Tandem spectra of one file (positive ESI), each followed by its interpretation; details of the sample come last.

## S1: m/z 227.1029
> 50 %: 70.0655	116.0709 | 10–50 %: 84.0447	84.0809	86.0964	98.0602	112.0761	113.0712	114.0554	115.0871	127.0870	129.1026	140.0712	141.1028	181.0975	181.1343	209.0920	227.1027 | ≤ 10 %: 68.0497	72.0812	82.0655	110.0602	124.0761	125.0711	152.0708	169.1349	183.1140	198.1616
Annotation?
C10H15N2O4+; most likely C10H14N2O4 as [M+H]+. No structure assigned. (p = 0.97). Retention time: 0.6 min.
Annotated peaks: m/z 227.1027 precursor; m/z 209.0920 C10H13N2O3+ loss of H2O; m/z 183.1140 C9H15N2O2+ loss of CO2; m/z 181.0975 C9H13N2O2+ loss of CH2O2; m/z 152.0708 C8H10NO2+ loss of C2H5NO2; m/z 141.1028 C7H13N2O+ loss of C3H2O3; m/z 140.0712 C7H10NO2+ loss of C3H5NO2; m/z 129.1026 C6H13N2O+ loss of C4H2O3; m/z 127.0870 C6H11N2O+; m/z 125.0711 C6H9N2O+; m/z 124.0761 C7H10NO+; m/z 116.0709 C5H10NO2+; m/z 115.0871 C5H11N2O+; m/z 114.0554 C5H8NO2+; m/z 113.0712 C5H9N2O+; m/z 112.0761 C6H10NO+; m/z 110.0602 C6H8NO+; m/z 98.0602 C5H8NO+; m/z 86.0964 C5H12N+; m/z 84.0809 C5H10N+; m/z 84.0447 C4H6NO+; m/z 82.0655 C5H8N+; m/z 72.0812 C4H10N+; m/z 70.0655 C4H8N+; m/z 68.0497 C4H6N+

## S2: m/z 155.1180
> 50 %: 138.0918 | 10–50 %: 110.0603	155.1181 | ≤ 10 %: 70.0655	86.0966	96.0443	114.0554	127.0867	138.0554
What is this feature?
The ion is C8H15N2O+. (p = 1.00). Retention time: 0.7 min.
Annotated peaks: m/z 155.1181 precursor; m/z 138.0918 C8H12NO+ loss of NH3; m/z 110.0603 C6H8NO+ loss of C2H7N; m/z 96.0443 C5H6NO+ loss of C3H9N; m/z 86.0966 C5H12N+ loss of C3H3NO; m/z 70.0655 C4H8N+ loss of C4H7NO

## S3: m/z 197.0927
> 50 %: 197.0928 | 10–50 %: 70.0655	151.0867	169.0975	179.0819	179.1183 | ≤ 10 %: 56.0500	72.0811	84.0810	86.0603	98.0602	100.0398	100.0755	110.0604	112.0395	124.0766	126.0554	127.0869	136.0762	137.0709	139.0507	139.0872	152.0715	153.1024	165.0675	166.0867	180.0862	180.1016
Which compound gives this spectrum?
The ion is C9H13N2O3+. (p = 0.99). Retention time: 0.6 min.
Annotated peaks: m/z 197.0928 precursor; m/z 179.0819 C9H11N2O2+ loss of H2O; m/z 169.0975 C8H13N2O2+ loss of CO; m/z 153.1024 C8H13N2O+ loss of CO2; m/z 152.0715 C8H10NO2+ loss of CH3NO; m/z 151.0867 C8H11N2O+ loss of CH2O2; m/z 139.0872 C7H11N2O+ loss of C2H2O2; m/z 139.0507 C6H7N2O2+ loss of C3H6O; m/z 137.0709 C7H9N2O+ loss of C2H4O2; m/z 136.0762 C8H10NO+ loss of CH3NO2; m/z 127.0869 C6H11N2O+ loss of C3H2O2; m/z 126.0554 C6H8NO2+ loss of C3H5NO; m/z 124.0766 C7H10NO+ loss of C2H3NO2; m/z 112.0395 C5H6NO2+ loss of C4H7NO; m/z 110.0604 C6H8NO+ loss of C3H5NO2; m/z 100.0755 C5H10NO+ loss of C4H3NO2; m/z 100.0398 C4H6NO2+ loss of C5H7NO; m/z 98.0602 C5H8NO+ loss of C4H5NO2; m/z 86.0603 C4H8NO+; m/z 84.0810 C5H10N+; m/z 72.0811 C4H10N+; m/z 70.0655 C4H8N+; m/z 56.0500 C3H6N+

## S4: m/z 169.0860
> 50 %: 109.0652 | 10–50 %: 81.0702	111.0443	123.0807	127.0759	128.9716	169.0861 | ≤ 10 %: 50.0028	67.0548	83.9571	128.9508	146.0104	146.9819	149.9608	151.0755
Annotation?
C9H13O3+; most likely C9H12O3 as [M+H]+. No structure assigned. (p = 0.94). Retention time: 0.6 min.
Annotated peaks: m/z 169.0861 precursor; m/z 151.0755 C9H11O2+ loss of H2O; m/z 127.0759 C7H11O2+ loss of C2H2O; m/z 123.0807 C8H11O+ loss of CH2O2; m/z 111.0443 C6H7O2+ loss of C3H6O; m/z 109.0652 C7H9O+ loss of C2H4O2; m/z 81.0702 C6H9+ loss of C3H4O3; m/z 67.0548 C5H7+
Chance of each structure for C9H12O3 [M+H]+: 40% 3-methyl-2-(3-oxobutyl)-2H-furan-5-one, CC(=O)CCC1OC(=O)C=C1C; 10% 3,5-dimethyl-5-(2-oxopropyl)furan-2-one, CC(=O)CC1(C)C=C(C)C(=O)O1; 5% CC(=O)CCC1=C(C)COC1=O (in silico); 45% none of these

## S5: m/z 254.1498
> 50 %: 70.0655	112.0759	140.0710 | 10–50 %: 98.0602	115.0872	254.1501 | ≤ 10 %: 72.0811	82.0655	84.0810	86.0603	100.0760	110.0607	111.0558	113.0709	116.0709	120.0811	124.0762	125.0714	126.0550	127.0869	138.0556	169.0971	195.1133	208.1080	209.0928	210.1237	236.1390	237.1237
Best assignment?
C12H20N3O3+; most likely C12H19N3O3 as [M+H]+. No structure assigned. Class: Carboxylic acids and derivatives. (p = 0.91). Retention time: 0.7 min.
Annotated peaks: m/z 254.1501 precursor; m/z 237.1237 C12H17N2O3+ loss of NH3; m/z 236.1390 C12H18N3O2+ loss of H2O; m/z 210.1237 C10H16N3O2+ loss of C2H4O; m/z 209.0928 C10H13N2O3+ loss of C2H7N; m/z 208.1080 C10H14N3O2+ loss of C2H6O; m/z 195.1133 C10H15N2O2+ loss of C2H5NO; m/z 169.0971 C8H13N2O2+ loss of C4H7NO; m/z 140.0710 C7H10NO2+; m/z 138.0556 C7H8NO2+; m/z 127.0869 C6H11N2O+; m/z 126.0550 C6H8NO2+; m/z 125.0714 C6H9N2O+; m/z 124.0762 C7H10NO+; m/z 120.0811 C8H10N+; m/z 116.0709 C5H10NO2+; m/z 115.0872 C5H11N2O+; m/z 113.0709 C5H9N2O+; m/z 112.0759 C6H10NO+; m/z 111.0558 C5H7N2O+; m/z 110.0607 C6H8NO+; m/z 100.0760 C5H10NO+; m/z 98.0602 C5H8NO+; m/z 86.0603 C4H8NO+; m/z 84.0810 C5H10N+; m/z 82.0655 C5H8N+; m/z 72.0811 C4H10N+; m/z 70.0655 C4H8N+
Chance of each structure for C12H19N3O3 [M+H]+: 49% CC(=O)N1CCCC1C(=O)N1CCCC1C(N)=O; 3% CC=C(NC(=O)C1CCCN1C(C)=O)C(=O)NC; 48% none of these

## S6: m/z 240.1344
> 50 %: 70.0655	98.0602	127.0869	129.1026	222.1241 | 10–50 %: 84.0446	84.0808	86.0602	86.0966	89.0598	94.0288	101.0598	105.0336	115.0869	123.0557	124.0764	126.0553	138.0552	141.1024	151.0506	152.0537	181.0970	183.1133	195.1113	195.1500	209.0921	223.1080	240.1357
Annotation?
C11H18N3O3+; most likely C11H17N3O3 as [M+H]+. No structure assigned. (p = 0.90). Retention time: 0.6 min.
Annotated peaks: m/z 240.1357 precursor; m/z 223.1080 C11H15N2O3+ loss of NH3; m/z 222.1241 C11H16N3O2+ loss of H2O; m/z 209.0921 C10H13N2O3+ loss of CH5N; m/z 183.1133 C9H15N2O2+ loss of C2H3NO; m/z 181.0970 C9H13N2O2+ loss of C2H5NO; m/z 151.0506 C7H7N2O2+ loss of C4H11NO; m/z 141.1024 C7H13N2O+ loss of C4H5NO2; m/z 138.0552 C7H8NO2+; m/z 129.1026 C6H13N2O+; m/z 127.0869 C6H11N2O+; m/z 126.0553 C6H8NO2+; m/z 124.0764 C7H10NO+; m/z 123.0557 C6H7N2O+; m/z 115.0869 C5H11N2O+; m/z 105.0336 C7H5O+; m/z 101.0598 C5H9O2+; m/z 98.0602 C5H8NO+; m/z 94.0288 C5H4NO+; m/z 86.0966 C5H12N+; m/z 86.0602 C4H8NO+; m/z 84.0808 C5H10N+; m/z 84.0446 C4H6NO+; m/z 70.0655 C4H8N+

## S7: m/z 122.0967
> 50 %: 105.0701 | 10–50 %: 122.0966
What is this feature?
The ion is C8H12N+. Class: Benzene and substituted derivatives. (p = 1.00). Retention time: 0.7 min.
Annotated peaks: m/z 122.0966 precursor; m/z 105.0701 C8H9+ loss of NH3

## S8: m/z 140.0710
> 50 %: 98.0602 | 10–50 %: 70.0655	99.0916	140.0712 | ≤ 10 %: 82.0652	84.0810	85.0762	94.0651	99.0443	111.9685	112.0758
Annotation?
The ion is C7H10NO2+. (p = 0.98). Retention time: 0.6 min.
Annotated peaks: m/z 140.0712 precursor; m/z 112.0758 C6H10NO+ loss of CO; m/z 99.0443 C5H7O2+ loss of C2H3N; m/z 98.0602 C5H8NO+ loss of C2H2O; m/z 94.0651 C6H8N+ loss of CH2O2; m/z 70.0655 C4H8N+ loss of C3H2O2

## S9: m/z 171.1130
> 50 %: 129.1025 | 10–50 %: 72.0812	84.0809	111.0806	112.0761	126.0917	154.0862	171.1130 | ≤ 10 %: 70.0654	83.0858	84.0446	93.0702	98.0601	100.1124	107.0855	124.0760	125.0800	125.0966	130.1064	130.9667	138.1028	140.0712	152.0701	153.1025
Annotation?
The ion is C8H15N2O2+. (p = 1.00). Retention time: 0.7 min.
Annotated peaks: m/z 171.1130 precursor; m/z 154.0862 C8H12NO2+ loss of NH3; m/z 153.1025 C8H13N2O+ loss of H2O; m/z 140.0712 C7H10NO2+ loss of CH5N; m/z 129.1025 C6H13N2O+ loss of C2H2O; m/z 126.0917 C7H12NO+ loss of CH3NO; m/z 124.0760 C7H10NO+ loss of CH5NO; m/z 112.0761 C6H10NO+ loss of C2H5NO; m/z 111.0806 C7H11O+ loss of CH4N2O; m/z 100.1124 C6H14N+ loss of C2HNO2; m/z 98.0601 C5H8NO+ loss of C3H7NO; m/z 84.0809 C5H10N+ loss of C3H5NO2; m/z 84.0446 C4H6NO+ loss of C4H9NO; m/z 83.0858 C6H11+ loss of C2H4N2O2; m/z 72.0812 C4H10N+ loss of C4H5NO2; m/z 70.0654 C4H8N+

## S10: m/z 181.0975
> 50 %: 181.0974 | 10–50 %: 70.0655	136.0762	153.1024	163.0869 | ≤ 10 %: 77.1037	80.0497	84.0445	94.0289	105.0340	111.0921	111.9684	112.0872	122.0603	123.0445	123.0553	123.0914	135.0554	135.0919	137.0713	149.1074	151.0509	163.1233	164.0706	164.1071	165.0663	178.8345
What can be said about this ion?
The ion is C9H13N2O2+. (p = 0.99). Retention time: 0.6 min.
Annotated peaks: m/z 181.0974 precursor; m/z 165.0663 C8H9N2O2+ loss of CH4; m/z 164.0706 C9H10NO2+ loss of NH3; m/z 163.0869 C9H11N2O+ loss of H2O; m/z 153.1024 C8H13N2O+ loss of CO; m/z 151.0509 C7H7N2O2+ loss of C2H6; m/z 137.0713 C7H9N2O+ loss of C2H4O; m/z 136.0762 C8H10NO+ loss of CH3NO; m/z 135.0919 C8H11N2+ loss of CH2O2; m/z 135.0554 C7H7N2O+ loss of C2H6O; m/z 123.0914 C7H11N2+ loss of C2H2O2; m/z 123.0553 C6H7N2O+ loss of C3H6O; m/z 123.0445 C7H7O2+ loss of C2H6N2; m/z 122.0603 C7H8NO+ loss of C2H5NO; m/z 111.0921 C6H11N2+ loss of C3H2O2; m/z 105.0340 C7H5O+ loss of C2H8N2O; m/z 94.0289 C5H4NO+ loss of C4H9NO; m/z 84.0445 C4H6NO+ loss of C5H7NO; m/z 80.0497 C5H6N+; m/z 70.0655 C4H8N+

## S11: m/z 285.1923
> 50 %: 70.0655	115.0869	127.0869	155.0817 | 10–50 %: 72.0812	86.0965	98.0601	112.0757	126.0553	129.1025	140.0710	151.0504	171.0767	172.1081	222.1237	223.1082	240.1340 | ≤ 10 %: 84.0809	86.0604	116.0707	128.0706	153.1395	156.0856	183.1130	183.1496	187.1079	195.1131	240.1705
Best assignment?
C13H25N4O3+; most likely C13H24N4O3 as [M+H]+. No structure assigned. (p = 0.90). Retention time: 0.7 min.
Annotated peaks: m/z 240.1705 C12H22N3O2+ loss of CH3NO; m/z 240.1340 C11H18N3O3+ loss of C2H7N; m/z 222.1237 C11H16N3O2+ loss of C2H9NO; m/z 195.1131 C10H15N2O2+ loss of C3H10N2O; m/z 187.1079 C8H15N2O3+ loss of C5H10N2; m/z 183.1496 C10H19N2O+; m/z 183.1130 C9H15N2O2+; m/z 172.1081 C7H14N3O2+; m/z 171.0767 C7H11N2O3+; m/z 155.0817 C7H11N2O2+; m/z 153.1395 C9H17N2+; m/z 151.0504 C7H7N2O2+; m/z 140.0710 C7H10NO2+; m/z 129.1025 C6H13N2O+; m/z 128.0706 C6H10NO2+; m/z 127.0869 C6H11N2O+; m/z 126.0553 C6H8NO2+; m/z 116.0707 C5H10NO2+; m/z 115.0869 C5H11N2O+; m/z 112.0757 C6H10NO+; m/z 98.0601 C5H8NO+; m/z 86.0965 C5H12N+; m/z 86.0604 C4H8NO+; m/z 84.0809 C5H10N+; m/z 72.0812 C4H10N+; m/z 70.0655 C4H8N+

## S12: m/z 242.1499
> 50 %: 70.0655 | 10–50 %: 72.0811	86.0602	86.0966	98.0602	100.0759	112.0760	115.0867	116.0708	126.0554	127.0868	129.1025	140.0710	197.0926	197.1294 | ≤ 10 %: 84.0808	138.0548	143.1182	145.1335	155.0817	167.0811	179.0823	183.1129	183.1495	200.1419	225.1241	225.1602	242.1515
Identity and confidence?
C11H20N3O3+; most likely C11H19N3O3 as [M+H]+. No structure assigned. Class: Carboxylic acids and derivatives. (p = 0.85). Retention time: 0.7 min.
Annotated peaks: m/z 242.1515 precursor; m/z 225.1241 C11H17N2O3+ loss of NH3; m/z 197.1294 C10H17N2O2+ loss of CH3NO; m/z 197.0926 C9H13N2O3+ loss of C2H7N; m/z 183.1495 C10H19N2O+ loss of CHNO2; m/z 183.1129 C9H15N2O2+ loss of C2H5NO; m/z 179.0823 C9H11N2O2+ loss of C2H9NO; m/z 167.0811 C8H11N2O2+ loss of C3H9NO; m/z 155.0817 C7H11N2O2+ loss of C4H9NO; m/z 145.1335 C7H17N2O+ loss of C4H3NO2; m/z 143.1182 C7H15N2O+ loss of C4H5NO2; m/z 140.0710 C7H10NO2+; m/z 138.0548 C7H8NO2+; m/z 129.1025 C6H13N2O+; m/z 127.0868 C6H11N2O+; m/z 126.0554 C6H8NO2+; m/z 116.0708 C5H10NO2+; m/z 115.0867 C5H11N2O+; m/z 112.0760 C6H10NO+; m/z 100.0759 C5H10NO+; m/z 98.0602 C5H8NO+; m/z 86.0966 C5H12N+; m/z 86.0602 C4H8NO+; m/z 84.0808 C5H10N+; m/z 72.0811 C4H10N+; m/z 70.0655 C4H8N+

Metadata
Sample origin: Homo sapiens
Instrument: Q Exactive
Preparation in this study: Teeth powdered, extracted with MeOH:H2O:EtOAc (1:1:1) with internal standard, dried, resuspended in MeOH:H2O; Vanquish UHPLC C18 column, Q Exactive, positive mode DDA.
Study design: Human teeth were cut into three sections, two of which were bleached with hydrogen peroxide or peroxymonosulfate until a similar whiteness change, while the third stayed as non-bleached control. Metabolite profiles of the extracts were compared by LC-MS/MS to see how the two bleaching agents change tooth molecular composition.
Material: tooth crown (enamel and dentin)
Treatment: hydrogen peroxide bleaching
Method: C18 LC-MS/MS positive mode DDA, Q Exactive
Data set: phase 3 300 human teeth samples
